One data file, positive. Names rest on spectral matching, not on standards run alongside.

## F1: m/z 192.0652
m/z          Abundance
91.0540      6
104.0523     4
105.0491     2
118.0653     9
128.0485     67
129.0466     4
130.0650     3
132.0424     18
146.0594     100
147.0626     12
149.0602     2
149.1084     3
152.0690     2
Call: Neutral formula C10H9NO3 ([M+H]+); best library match (2-oxo-2,3-dihydro-1H-indol-3-yl)acetic acid, SMILES O=C(O)CC1C(O)=Nc2ccccc21. The spectrum does not separate it from 2-oxo-1,2,3,4-tetrahydroquinoline-4-carboxylic acid (O=C1CC(C(=O)O)c2ccccc2N1). Belongs to Organoheterocyclic compounds / Indoles and derivatives. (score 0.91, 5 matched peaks). RT 147 s.
Peak formulas, by exact mass: 146.0594 C9H8NO+ (loss of CH2O2); 128.0485 C9H6N+ (loss of CH2O2 + H2O); 118.0653 C8H8N+ (loss of C2H2O3); 91.0540 C7H7+

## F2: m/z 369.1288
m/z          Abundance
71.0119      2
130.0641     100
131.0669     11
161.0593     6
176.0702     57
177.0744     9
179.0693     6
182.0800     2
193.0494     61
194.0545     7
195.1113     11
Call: Likely formula C16H17NO8 ([M+NH4]+, ion C16H21N2O8+). Estimated probability 0.95. RT 160 s.
Ranked candidates for C16H17NO8 [M+NH4]+: O=C(O)Cc1cn(C2OC(C(=O)O)C(O)C(O)C2O)c2ccccc12 (in silico): 0.13; Indolylacetylglucuronide, O=C(Cc1c[nH]c2ccccc12)OC1OC(C(=O)O)C(O)C(O)C1O: 0.05; not listed: 0.82
Peak formulas, by exact mass: 193.0494 C10H9O4+; 179.0693 C10H11O3+; 176.0702 C10H10NO2+; 161.0593 C10H9O2+; 130.0641 C9H8N+

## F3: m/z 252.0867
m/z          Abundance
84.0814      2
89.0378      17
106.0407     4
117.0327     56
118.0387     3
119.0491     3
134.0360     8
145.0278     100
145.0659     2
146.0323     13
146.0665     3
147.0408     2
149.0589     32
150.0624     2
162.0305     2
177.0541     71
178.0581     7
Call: The ion is C12H14NO5+. Estimated probability 0.99. RT 157 s.
Peak formulas, by exact mass: 177.0541 C10H9O3+ (loss of C2H5NO2); 149.0589 C9H9O2+; 145.0278 C9H5O2+; 117.0327 C8H5O+; 89.0378 C7H5+

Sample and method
Source: Homo sapiens
MS platform: maXis
Run details: treatment: storage in freezer for 3 months; material: urine
Title: Urine Storage Study 5.16.22
Keywords: Human, Urine, Metabolomics, Storage Study
Repository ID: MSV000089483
